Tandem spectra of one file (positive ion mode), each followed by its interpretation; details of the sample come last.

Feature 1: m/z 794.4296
Intense | 794.4293 [C39H65NNaO14+ (precursor)]
Moderate | 580.3090 [C28H47NNaO10+]; 562.2984 [C28H45NNaO9+]
Faint | 749.3719 [C37H58NaO14+ (C2H7N lost)]; 535.2513 [C26H40NaO10+]; 517.2407 [C26H38NaO9+]; 461.2142 [C23H34NaO8+]; 407.2040 [C20H32NaO7+]; 389.1932 [C20H30NaO6+]; 109.0652 [C7H9O+]
-> Ion C39H65NNaO14+, likely [M+Na]+ of C39H65NO14; structure open. Class: Organooxygen compounds. Retention 455 s.
Ranked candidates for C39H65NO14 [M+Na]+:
  Leucomycin A5, CCCC(=O)OC1C(C)OC(OC2C(C)OC(OC3C(CC=O)CC(C)C(O)C=CC=CCC(C)OC(=O)CC(O)C3OC)C(O)C2N(C)C)CC1(C)O: 0.47
  CCCC(=O)OC1(C)CC(OC2C(C)OC(OC3C(CC=O)CC(C)C(O)C=CC=CCC(C)OC(=O)CC(O)C3OC)C(O)C2N(C)C)OC(C)C1O: 0.03
  COC1C(O)CC(=O)OC(C)CC=CC=CC(O)C(C)CC(CC=O)C1OC1OC(C)C(OC2CC(C)(O)C(OC(=O)C(C)C)C(C)O2)C(N(C)C)C1O (in silico): 0.03
  something else: 0.47

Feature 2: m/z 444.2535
Intense | 444.2525 [C29H34NO3+ (precursor)]; 148.0758 [C9H10NO+]
Moderate | 386.2103; 186.0914 [C12H12NO+]; 159.0804 [C11H11O+]; 135.0802 [C9H11O+]
Faint | 416.2561; 173.0960 [C12H13O+]; 162.0910 [C10H12NO+]; 133.0647 [C9H9O+]
-> C29H34NO3+ fits the precursor and fragments; [M+H]+ of C29H33NO3. Structure not assigned. Retention 455 s.

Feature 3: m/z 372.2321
Intense | 372.2319 [C26H30NO+ (precursor)]
Moderate | 332.2008 [C23H26NO+ (C3H4 lost)]; 288.1745 [C21H22N+ (C5H8O lost)]; 236.1433 [C17H18N+ (C9H12O lost)]
Faint | 354.2211 [C26H28N+ (H2O lost)]; 317.1767; 314.1900 [C23H24N+ (C3H6O lost)]; 274.1590 [C20H20N+ (C6H10O lost)]; 273.1512; 221.1198
-> Ion formula C26H30NO+; adduct and structure open. Retention 457 s.

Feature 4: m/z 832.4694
Intense | 174.1126 [C8H16NO3+]; 109.0651 [C7H9O+]
Moderate | 83.0496 [C5H7O+]
Faint | 219.1949 [C12H27O3+]; 219.1702; 215.1272 [C11H19O4+]; 156.1016 [C8H14NO2+]; 116.0705 [C5H10NO2+]; 88.0760 [C4H10NO+]; 71.0498 [C4H7O+]
-> Ion C41H70NO16+, likely [M+H]+ of C41H69NO16; structure open. Class: Carboxylic acids and derivatives. Retention 464 s.

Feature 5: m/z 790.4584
Intense | 109.0652 [C7H9O+]
Moderate | 174.1126 [C8H16NO3+]; 83.0497 [C5H7O+]
Faint | 215.1279 [C11H19O4+]; 156.1021 [C8H14NO2+]; 132.1021 [C6H14NO2+]; 116.0709 [C5H10NO2+]; 98.0969 [C6H12N+]; 88.0762 [C4H10NO+]; 71.0498 [C4H7O+]
-> Ion formula C39H68NO15+; adduct and structure open. Class: Fatty Acyls. Retention 448 s.

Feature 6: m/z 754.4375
Intense | 109.0651 [C7H9O+]
Moderate | 174.1125 [C8H16NO3+]; 83.0497 [C5H7O+]
Faint | 215.1278 [C11H19O4+]; 88.0762 [C4H10NO+]; 71.0498 [C4H7O+]
-> Ion formula C39H64NO13+; adduct and structure open. Retention 448 s.

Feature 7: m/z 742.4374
Intense | 109.0651 [C7H9O+]
Moderate | 219.1744 [C15H23O+]; 174.1126 [C8H16NO3+]; 83.0497 [C5H7O+]
Faint | 543.2919; 468.8318; 219.1988; 215.1281 [C11H19O4+]; 88.0762 [C4H10NO+]; 71.0500 [C4H7O+]
-> Ion C38H64NO13+, likely [M+H]+ of C38H63NO13; structure open. Class: Organooxygen compounds. Retention 463 s.
Ranked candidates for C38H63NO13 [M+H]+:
  CCCC(=O)OC1C(C)OC(OC2C(C)OC(OC3C(CC=O)CC(C)CC=CC=CCC(C)OC(=O)CC(O)C3O)C(O)C2N(C)C)CC1(C)O (in silico): 0.13
  something else: 0.87

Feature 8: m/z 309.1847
Intense | 309.1843 [C21H25O2+ (precursor)]
Faint | 291.1732; 225.1277 [C16H17O+ (C5H8O lost)]; 223.1119 [C16H15O+ (C5H10O lost)]; 211.1121 [C15H15O+ (C6H10O lost)]; 199.1113 [C14H15O+ (C7H10O lost)]; 173.0960 [C12H13O+ (C9H12O lost)]; 159.0802 [C11H11O+ (C10H14O lost)]; 135.0805 [C9H11O+ (C12H14O lost)]; 97.0652 [C6H9O+]
-> Ion formula C21H25O2+; adduct and structure open. Retention 458 s.
Ranked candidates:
  Gestrinone, C#CC1(O)CCC2C3CCC4=CC(=O)CCC4=C3C=CC21CC as [M+H]+: 0.28
  C=C=CC1CC2(C)C(=O)CCC2C2CCC3=CC(=O)CCC3=C12 as [M+H]+: 0.13
  CC12CC=C3C4=C(CCC3C1CCC21OCCC1=O)CC(=O)CC4 as [M+H-H2O]+: 0.05
  something else: 0.54

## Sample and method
Instrument: Q Exactive HF
Preparation in this study: Mixture of known natural product standards analysed on a Q Exactive HF with DDA MS/MS or all-ion fragmentation.
Run type: standard
Material: mixture of known natural products
Method: data dependent acquisition MS/MS (DDA), Q Exactive HF
Study: DDA MS/MS and AIF of a mixture of known Natural Products.
Keywords: DDA, AIF, Natural Products
